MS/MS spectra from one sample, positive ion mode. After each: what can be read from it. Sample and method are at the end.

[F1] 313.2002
59.0496 298 C3H7O+
69.0338 346 C4H5O+
71.0494 246 C4H7O+
81.0701 360 C6H9+
93.0699 345 C7H9+
95.0855 401 C7H11+
97.0284 367 C5H5O2+
97.1012 270 C7H13+
99.0441 569 C5H7O2+
107.0855 607 C8H11+
121.1011 249
123.0805 388
125.0597 380 C7H9O2+
125.0961 999
137.0960 230 C9H13O+
165.0910 346 C10H13O2+
209.1173 758 C12H17O3+
276.2033 233
Assignment: Best ion formula, uncertain: C17H29O5+. Retention time: 2.8 min.

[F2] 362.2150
81.0700 512 C6H9+
85.0285 739 C4H5O2+
93.0699 380 C7H9+
95.0855 461 C7H11+
97.0648 590 C6H9O+
99.0440 388 C5H7O2+
107.0855 393 C8H11+
111.0804 520 C7H11O+
121.1011 477
125.0597 548 C7H9O2+
125.0961 456
139.1116 474 C9H15O+
157.0861 999 C8H13O3+
163.1117 509 C11H15O+
167.0703 380 C9H11O3+
203.1273 567 C10H19O4+
249.1847 650 C16H25O2+
327.1800 708 C17H27O6+
Assignment: Ion C17H32NO7+, likely [M+NH4]+ of C17H28O7; structure open. Retention time: 2.9 min.
Structure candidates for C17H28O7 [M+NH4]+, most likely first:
  0.28 Monic acid A, CC(=CC(=O)O)CC1OCC(CC2OC2C(C)C(C)O)C(O)C1O
  0.72 other

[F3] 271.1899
55.0547 132 C4H7+
59.0496 999
67.0546 106 C5H7+
69.0702 275 C5H9+
81.0701 247 C6H9+
83.0857 205 C6H11+
93.0699 355 C7H9+
95.0855 269 C7H11+
97.1012 211 C7H13+
107.0856 136 C8H11+
109.1012 171 C8H13+
111.1169 105
119.0855 103 C9H11+
121.1012 119
133.1012 135 C10H13+
135.1168 102 C10H15+
217.1953 179
235.2057 133
Assignment: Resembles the [M+H]+ spectrum of Nephrosteranic acid (CCCCCCCCCCCC1OC(=O)C(C)C1C(=O)O, m/z 299.2217); the precursor differs by -C2H4. Ion C15H27O4+, neutral C15H26O4. The scaffold is a hypothesis. Retention time: 3.2 min.

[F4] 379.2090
81.0700 338 C6H9+
85.0649 260 C5H9O+
93.0699 344 C7H9+
95.0855 533 C7H11+
97.0648 338 C6H9O+
99.0441 405 C5H7O2+
99.0805 282 C6H11O+
107.0855 377 C8H11+
109.0648 313 C7H9O+
109.1012 331 C8H13+
121.1011 326
123.0805 283
125.0961 562
133.1011 360 C10H13+
141.0909 340 C8H13O2+
155.1066 301 C9H15O2+
209.1171 420 C12H17O3+
379.2094 999 C19H32NaO6+ (precursor)
Assignment: Ion formula C19H32NaO6+; adduct and structure open. This ion alone may not settle the call. Retention time: 3.2 min.

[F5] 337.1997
81.0700 301 C6H9+
93.0699 253 C7H9+
95.0855 306 C7H11+
99.0441 229 C5H7O2+
99.0804 228
107.0855 463 C8H11+
109.0648 261 C7H9O+
109.1012 205 C8H13+
121.1011 215
123.0804 236
125.0961 263
133.1012 208 C10H13+
149.0962 231 C10H13O+
151.1116 207 C10H15O+
153.0911 200 C9H13O2+
167.1068 281 C10H15O2+
319.1897 215 C19H27O4+
337.1983 999 C19H29O5+ (precursor)
Assignment: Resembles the [M+H-H2O]+ spectrum of FA 18:3;O2 (m/z 293.2111); the precursor differs by +CO2. Ion formula C19H29O5+. The formula is firmer than the structure. Retention time: 3.3 min.

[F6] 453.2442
81.0701 146 C6H9+
93.0699 164 C7H9+
95.0855 199 C7H11+
97.1012 177 C7H13+
99.0441 188 C5H7O2+
107.0855 196 C8H11+
109.0648 116 C7H9O+
121.1012 135
123.0803 120
125.0961 278
135.1167 170 C10H15+
145.1012 137 C11H13+
163.1117 280 C11H15O+
189.1120 117 C9H17O4+
209.1155 349 C10H18NaO3+
227.1277 410 C12H19O4+
265.1410 151 C13H22NaO4+
453.2462 999 C22H38NaO8+ (precursor)
Assignment: Ion formula C22H38NaO8+; adduct and structure open. This ion alone may not settle the call. Retention time: 3.3 min.

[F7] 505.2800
59.0496 67 C3H7O+
81.0701 95 C6H9+
83.0857 70 C6H11+
93.0700 78 C7H9+
95.0855 101 C7H11+
97.0648 61 C6H9O+
99.0440 72 C5H7O2+
107.0856 103 C8H11+
109.1012 82 C8H13+
111.0806 61 C7H11O+
123.0804 69
125.0962 144
149.0598 122 C9H9O2+
259.1327 122 C16H19O3+
303.1584 101
317.1722 999 C17H26NaO4+
318.1757 176
505.2772 397 C26H42NaO8+ (precursor)
Assignment: Ion C26H42NaO8+, likely [M+Na]+ of C26H42O8; structure open. Retention time: 3.6 min.

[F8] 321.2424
55.0548 136 C4H7+
67.0546 139 C5H7+
71.0859 318 C5H11+
81.0701 248 C6H9+
93.0700 180 C7H9+
95.0856 267 C7H11+
97.1012 132 C7H13+
99.0805 233 C6H11O+
107.0856 171 C8H11+
109.0649 201 C7H9O+
109.1012 167 C8H13+
119.0856 133 C9H11+
165.1275 646 C11H17O+
207.1017 354
237.1486 136
261.2211 365
303.2309 444 C20H31O2+
321.2426 999 C20H33O3+ (precursor)
Assignment: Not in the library, but it fragments like FA 18:3;O offset by +26.0157 = +C2H2. That gives C20H32O3 ([M+H]+). The link is tentative. Retention time: 3.7 min.

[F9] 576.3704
55.0548 255 C4H7+
59.0496 502 C3H7O+
67.0547 248 C5H7+
71.0495 286 C4H7O+
81.0701 328 C6H9+
83.0857 331 C6H11+
93.0700 230 C7H9+
95.0856 336 C7H11+
97.1012 509 C7H13+
99.0441 528 C5H7O2+
101.0598 320 C5H9O2+
107.0856 327 C8H11+
109.1013 334 C8H13+
125.0962 855
189.1123 627 C9H17O4+
227.1279 999 C12H19O4+
245.1382 633 C12H21O5+
279.1953 286 C17H27O3+
Assignment: Ion C29H54NO10+, likely [M+NH4]+ of C29H50O10; structure open. Retention time: 3.8 min.

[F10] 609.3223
81.0701 249 C6H9+
83.0857 191 C6H11+
93.0699 212 C7H9+
95.0492 168 C6H7O+
95.0857 218 C7H11+
97.1013 192 C7H13+
99.0442 231 C5H7O2+
107.0855 267 C8H11+
109.0649 167 C7H9O+
109.1013 217 C8H13+
111.0806 177 C7H11O+
123.0806 161
125.0961 383
209.1154 321 C10H18NaO3+
211.0948 180 C9H16NaO4+
227.1272 223 C12H19O4+
421.2196 179
609.3233 999 C30H50NaO11+ (precursor)
Assignment: Ion C30H50NaO11+, likely [M+Na]+ of C30H50O11; structure open. Class: Glycerolipids. This ion alone may not settle the call. Retention time: 3.8 min.

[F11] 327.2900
55.0548 321 C4H7+
57.0704 383 C4H9+
67.0546 289 C5H7+
69.0702 779 C5H9+
71.0859 372 C5H11+
81.0701 558 C6H9+
83.0857 744 C6H11+
95.0856 592 C7H11+
97.1012 999 C7H13+
99.0805 312 C6H11O+
107.0856 299 C8H11+
109.1013 401 C8H13+
111.1169 434 C8H15+
121.1012 283
125.0961 503
133.1012 261 C10H13+
193.1223 626
291.1961 256
Assignment: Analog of FA 18:2;O; mass difference +30.0470, +C2H6. Ion C20H39O3+, neutral C20H38O3. The formula is firmer than the structure. Retention time: 3.9 min.

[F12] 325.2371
57.0704 288 C4H9+
67.0546 466 C5H7+
69.0703 337 C5H9+
71.0859 346 C5H11+
81.0701 806 C6H9+
83.0857 324 C6H11+
93.0700 397 C7H9+
95.0856 999 C7H11+
97.1012 274 C7H13+
99.0805 267
107.0856 378 C8H11+
109.1013 627 C8H13+
121.1012 407
123.0805 346
125.0960 274
135.1169 294 C10H15+
209.1174 263 C12H17O3+
307.2626 431
Assignment: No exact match. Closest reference: 8-hydroxy-8-(3-octyloxiran-2-yl)octanoic acid, CCCCCCCCC1OC1C(O)CCCCCCC(=O)O ([M+H-2H2O]+ 279.2319), shifted by +46.0055 (+CH2O2). That gives C19H33O4+. The formula is firmer than the structure. Retention time: 4.0 min.

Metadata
Organism or sample type: Homo sapiens
Instrument: Q Exactive
Study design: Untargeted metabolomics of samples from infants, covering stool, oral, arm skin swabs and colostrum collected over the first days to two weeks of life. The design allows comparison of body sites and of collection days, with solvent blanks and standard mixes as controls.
Extract: ethanol-water (9:1)
Material: arm skin swab
Time: day 4
Method: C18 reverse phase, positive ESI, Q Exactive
Keywords: SEED, untargeted metabolomics, fecal
MassIVE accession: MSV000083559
